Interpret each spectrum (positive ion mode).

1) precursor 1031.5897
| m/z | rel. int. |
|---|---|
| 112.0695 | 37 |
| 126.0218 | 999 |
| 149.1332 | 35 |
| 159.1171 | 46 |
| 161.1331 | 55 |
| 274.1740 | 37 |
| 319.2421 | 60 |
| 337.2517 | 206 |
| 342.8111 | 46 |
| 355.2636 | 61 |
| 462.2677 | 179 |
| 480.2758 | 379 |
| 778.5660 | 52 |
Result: Composition C52H91N2O14S2+; not identified further. Likely class: Steroids and steroid derivatives. Confidence 0.99. Elutes at 226 s.
Possible structures for C26H45NO7S [2M+H]+ (probability): 0.30 taurohyocholic acid, CC(CCC(=O)NCCS(=O)(=O)O)C1CCC2C3C(O)C(O)C4CC(O)CCC4(C)C3CCC12C; 0.70 none of these
Peak assignments: 126.0218 C2H8NO3S+; 159.1171 C12H15+; 161.1331 C12H17+; 355.2636 C24H35O2+; 462.2677 C26H40NO4S+

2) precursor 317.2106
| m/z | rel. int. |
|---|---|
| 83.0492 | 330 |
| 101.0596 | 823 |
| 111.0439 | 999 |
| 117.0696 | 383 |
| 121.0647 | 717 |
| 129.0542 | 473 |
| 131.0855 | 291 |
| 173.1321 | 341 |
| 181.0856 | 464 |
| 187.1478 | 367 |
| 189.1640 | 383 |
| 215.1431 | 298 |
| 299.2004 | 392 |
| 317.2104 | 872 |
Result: Composition C20H29O3+; not identified further. Confidence 1.00. Elutes at 231 s.
Possible structures for C20H32O5 [M+H-2H2O]+ (probability): 0.30 PGI2, CCCCCC(O)C=CC1C(O)CC2OC(=CCCCC(=O)O)CC21; 0.70 none of these
Peak assignments: 83.0492 C5H7O+; 101.0596 C5H9O2+; 111.0439 C6H7O2+; 117.0696 C9H9+; 121.0647 C8H9O+ (loss of C12H20O2); 129.0542 C6H9O3+ (loss of C14H20); 131.0855 C10H11+ (loss of C10H18O3); 173.1321 C13H17+ (loss of C7H12O3); 181.0856 C10H13O3+ (loss of C10H16); 187.1478 C14H19+ (loss of C6H10O3); 189.1640 C14H21+ (loss of C6H8O3); 215.1431 C15H19O+ (loss of C5H10O2); 299.2004 C20H27O2+ (loss of H2O); 317.2104 C20H29O3+ precursor

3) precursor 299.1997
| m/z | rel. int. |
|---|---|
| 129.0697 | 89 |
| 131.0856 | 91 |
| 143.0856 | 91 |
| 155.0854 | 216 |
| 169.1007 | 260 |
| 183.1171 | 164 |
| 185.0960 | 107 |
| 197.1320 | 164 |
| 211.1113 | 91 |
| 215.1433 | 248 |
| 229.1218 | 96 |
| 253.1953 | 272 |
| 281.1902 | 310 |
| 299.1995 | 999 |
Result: Composition C20H27O2+; not identified further. Confidence 1.00. Elutes at 232 s.
Peak assignments: 129.0697 C10H9+ (loss of C10H18O2); 131.0856 C10H11+ (loss of C10H16O2); 143.0856 C11H11+ (loss of C9H16O2); 155.0854 C12H11+ (loss of C8H16O2); 169.1007 C13H13+ (loss of C7H14O2); 183.1171 C14H15+ (loss of C6H12O2); 185.0960 C13H13O+ (loss of C7H14O); 197.1320 C15H17+ (loss of C5H10O2); 211.1113 C15H15O+ (loss of C5H12O); 215.1433 C15H19O+ (loss of C5H8O); 229.1218 C15H17O2+ (loss of C5H10); 253.1953 C19H25+ (loss of CH2O2); 281.1902 C20H25O+ (loss of H2O); 299.1995 C20H27O2+ precursor

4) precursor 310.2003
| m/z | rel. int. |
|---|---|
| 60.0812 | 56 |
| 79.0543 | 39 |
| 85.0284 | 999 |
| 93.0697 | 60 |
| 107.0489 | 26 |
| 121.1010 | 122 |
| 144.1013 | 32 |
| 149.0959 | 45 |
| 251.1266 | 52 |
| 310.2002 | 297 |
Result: acylcarnitine; CAR 10:3; C17H27NO4; [M+H]+. Elutes at 232 s.
Peak assignments: 60.0812 C3H10N+; 85.0284 C4H5O2+; 93.0697 C7H9+; 121.1010 C9H13+ (loss of C8H15NO4); 149.0959 C10H13O+ (loss of C7H15NO3); 310.2002 C17H28NO4+ precursor

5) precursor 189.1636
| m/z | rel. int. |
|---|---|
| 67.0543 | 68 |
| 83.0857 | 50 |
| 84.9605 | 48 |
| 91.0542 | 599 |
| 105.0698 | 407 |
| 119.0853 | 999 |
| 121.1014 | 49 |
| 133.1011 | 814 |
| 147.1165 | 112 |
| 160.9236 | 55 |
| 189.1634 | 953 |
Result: Composition C14H21+; not identified further. Confidence 1.00. Elutes at 234 s.
Peak assignments: 67.0543 C5H7+ (loss of C9H14); 83.0857 C6H11+ (loss of C8H10); 91.0542 C7H7+ (loss of C7H14); 105.0698 C8H9+ (loss of C6H12); 119.0853 C9H11+ (loss of C5H10); 121.1014 C9H13+ (loss of C5H8); 133.1011 C10H13+ (loss of C4H8); 147.1165 C11H15+ (loss of C3H6); 189.1634 C14H21+ precursor

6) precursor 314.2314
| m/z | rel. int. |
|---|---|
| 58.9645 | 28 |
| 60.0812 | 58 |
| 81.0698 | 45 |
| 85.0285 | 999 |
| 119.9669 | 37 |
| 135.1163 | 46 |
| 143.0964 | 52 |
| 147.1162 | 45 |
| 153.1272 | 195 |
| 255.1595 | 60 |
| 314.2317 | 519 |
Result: CAR 10:1, C17H31NO4, [M+H]+; acylcarnitine by its class-specific fragments. Elutes at 248 s.
Peak assignments: 60.0812 C3H10N+; 81.0698 C6H9+; 85.0285 C4H5O2+; 135.1163 C10H15+ (loss of C7H17NO4); 147.1162 C11H15+ (loss of C6H17NO4); 153.1272 C10H17O+ (loss of C7H15NO3); 255.1595 C14H23O4+ (loss of C3H9N); 314.2317 C17H32NO4+ precursor

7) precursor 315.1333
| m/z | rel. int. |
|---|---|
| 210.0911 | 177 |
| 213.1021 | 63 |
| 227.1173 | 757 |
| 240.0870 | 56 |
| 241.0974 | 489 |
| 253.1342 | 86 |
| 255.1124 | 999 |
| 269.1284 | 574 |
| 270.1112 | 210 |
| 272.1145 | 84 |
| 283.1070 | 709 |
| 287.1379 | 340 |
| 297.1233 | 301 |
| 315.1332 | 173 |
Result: Ion C17H19N2O4+, likely [M+H]+ of C17H18N2O4; structure open. Confidence 0.91. Elutes at 250 s.
Possible structures for C17H18N2O4 [M+H]+ (probability): 0.18 C=CC1=C(C)C(=O)NC1=Cc1[nH]c(C=O)c(CCC(=O)O)c1C; 0.09 C=CC1=C(C)C(=Cc2[nH]c(C=O)c(CCC(=O)O)c2C)NC1=O; 0.73 none of these
Peak assignments: 210.0911 C14H12NO+ (loss of C3H7NO3); 213.1021 C13H13N2O+ (loss of C4H6O3); 227.1173 C14H15N2O+ (loss of C3H4O3); 241.0974 C14H13N2O2+ (loss of C3H6O2); 253.1342 C16H17N2O+ (loss of CH2O3); 255.1124 C15H15N2O2+ (loss of C2H4O2); 269.1284 C16H17N2O2+ (loss of CH2O2); 283.1070 C16H15N2O3+ (loss of CH4O); 287.1379 C16H19N2O3+ (loss of CO); 297.1233 C17H17N2O3+ (loss of H2O); 315.1332 C17H19N2O4+ precursor

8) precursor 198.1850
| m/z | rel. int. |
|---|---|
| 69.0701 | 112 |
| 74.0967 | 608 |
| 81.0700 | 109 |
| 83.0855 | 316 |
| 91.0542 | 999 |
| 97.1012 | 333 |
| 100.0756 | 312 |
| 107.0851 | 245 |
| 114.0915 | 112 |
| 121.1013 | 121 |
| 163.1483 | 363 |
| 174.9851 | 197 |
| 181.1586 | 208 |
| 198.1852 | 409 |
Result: Composition C12H24NO+; not identified further. Likely class: Fatty Acyls. Confidence 1.00. Elutes at 258 s.
Possible structures for C12H25NO2 [M+H-H2O]+ (probability): 0.07 3-hydroxydodecanamide, CCCCCCCCCC(O)CC(N)=O; 0.03 CCCCCCC(O)CCCCC(N)=O (in silico); 0.90 none of these
Peak assignments: 69.0701 C5H9+ (loss of C7H15NO); 74.0967 C4H12N+ (loss of C8H12O); 81.0700 C6H9+ (loss of C6H15NO); 83.0855 C6H11+ (loss of C6H13NO); 91.0542 C7H7+ (loss of C5H17NO); 97.1012 C7H13+ (loss of C5H11NO); 100.0756 C5H10NO+ (loss of C7H14); 107.0851 C8H11+ (loss of C4H13NO); 114.0915 C6H12NO+ (loss of C6H12); 121.1013 C9H13+ (loss of C3H11NO); 163.1483 C12H19+ (loss of H2O + NH3); 181.1586 C12H21O+ (loss of NH3); 198.1852 C12H24NO+ precursor

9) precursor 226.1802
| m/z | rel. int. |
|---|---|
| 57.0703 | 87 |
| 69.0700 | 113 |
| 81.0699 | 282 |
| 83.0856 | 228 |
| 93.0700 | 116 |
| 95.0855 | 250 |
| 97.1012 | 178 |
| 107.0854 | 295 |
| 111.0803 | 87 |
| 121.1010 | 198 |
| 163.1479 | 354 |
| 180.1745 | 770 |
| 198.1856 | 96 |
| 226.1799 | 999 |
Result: Composition C13H24NO2+; not identified further. Confidence 1.00. Elutes at 259 s.
Possible structures (probability): 0.09 13-amino-13-oxotridecanoic acid, NC(=O)CCCCCCCCCCCC(=O)O as [M+H-H2O]+ (in silico); 0.03 azacyclotetradecane-2,14-dione, O=C1CCCCCCCCCCCC(=O)N1 as [M+H]+; 0.03 12-(methylamino)-12-oxododecanoic acid, CNC(=O)CCCCCCCCCCC(=O)O as [M+H-H2O]+; 0.85 none of these
Peak assignments: 57.0703 C4H9+ (loss of C9H15NO2); 69.0700 C5H9+ (loss of C8H15NO2); 81.0699 C6H9+ (loss of C7H15NO2); 83.0856 C6H11+ (loss of C7H13NO2); 93.0700 C7H9+ (loss of C6H15NO2); 95.0855 C7H11+ (loss of C6H13NO2); 97.1012 C7H13+ (loss of C6H11NO2); 107.0854 C8H11+ (loss of C5H13NO2); 111.0803 C7H11O+ (loss of C6H13NO); 121.1010 C9H13+ (loss of C4H11NO2); 163.1479 C12H19+ (loss of CH5NO2); 180.1745 C12H22N+ (loss of CH2O2); 198.1856 C12H24NO+ (loss of CO); 226.1799 C13H24NO2+ precursor

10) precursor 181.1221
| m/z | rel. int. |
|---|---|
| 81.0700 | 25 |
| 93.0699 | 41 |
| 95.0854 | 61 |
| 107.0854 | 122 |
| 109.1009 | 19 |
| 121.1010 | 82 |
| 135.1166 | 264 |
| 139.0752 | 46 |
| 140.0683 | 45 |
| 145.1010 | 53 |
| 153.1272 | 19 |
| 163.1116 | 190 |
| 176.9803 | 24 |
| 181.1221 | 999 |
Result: Putatively Dihydroactinidiolide (C11H16O2, [M+H]+): C1(C)(C)CCCC2(C)OC(=O)C=C12. Compound class: Organoheterocyclic compounds / Benzofurans. Elutes at 264 s.
Peak assignments: 81.0700 C6H9+ (loss of C5H8O2); 93.0699 C7H9+ (loss of C4H8O2); 95.0854 C7H11+ (loss of C4H6O2); 107.0854 C8H11+ (loss of C3H6O2); 109.1009 C8H13+ (loss of C3H4O2); 121.1010 C9H13+ (loss of C2H4O2); 135.1166 C10H15+ (loss of CH2O2); 139.0752 C8H11O2+ (loss of C3H6); 145.1010 C11H13+ (loss of 2 H2O); 153.1272 C10H17O+ (loss of CO); 163.1116 C11H15O+ (loss of H2O); 181.1221 C11H17O2+ precursor

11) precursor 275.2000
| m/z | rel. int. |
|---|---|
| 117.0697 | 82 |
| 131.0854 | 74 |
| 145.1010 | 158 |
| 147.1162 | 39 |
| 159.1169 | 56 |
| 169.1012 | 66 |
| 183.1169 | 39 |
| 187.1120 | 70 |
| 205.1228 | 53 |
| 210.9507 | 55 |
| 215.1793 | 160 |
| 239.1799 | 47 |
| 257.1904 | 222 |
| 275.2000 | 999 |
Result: Composition C18H27O2+; not identified further. Confidence 0.99. Elutes at 265 s.
Peak assignments: 117.0697 C9H9+ (loss of C9H18O2); 131.0854 C10H11+ (loss of C8H16O2); 145.1010 C11H13+ (loss of C7H14O2); 147.1162 C11H15+ (loss of C7H12O2); 159.1169 C12H15+ (loss of C6H12O2); 187.1120 C13H15O+ (loss of C5H12O); 205.1228 C13H17O2+ (loss of C5H10); 215.1793 C16H23+ (loss of C2H4O2); 239.1799 C18H23+ (loss of 2 H2O); 257.1904 C18H25O+ (loss of H2O); 275.2000 C18H27O2+ precursor

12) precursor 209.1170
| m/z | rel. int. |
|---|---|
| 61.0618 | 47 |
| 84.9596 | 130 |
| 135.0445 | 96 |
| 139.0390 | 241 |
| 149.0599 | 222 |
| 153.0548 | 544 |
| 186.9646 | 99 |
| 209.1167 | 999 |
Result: Composition C12H17O3+; not identified further. May be an in-source fragment. Confidence 1.00. Elutes at 268 s.
Peak assignments: 135.0445 C8H7O2+ (loss of C4H10O); 139.0390 C7H7O3+ (loss of C5H10); 149.0599 C9H9O2+ (loss of C3H8O); 153.0548 C8H9O3+ (loss of C4H8); 209.1167 C12H17O3+ precursor

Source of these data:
Organism: Mus musculus
Mass spectrometer: Q Exactive
Preparation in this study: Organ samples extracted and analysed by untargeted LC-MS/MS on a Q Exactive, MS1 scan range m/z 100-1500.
This injection: sex: female
Project: ABX 3D Mouse Plates 22-28
Keywords: 3DMouse
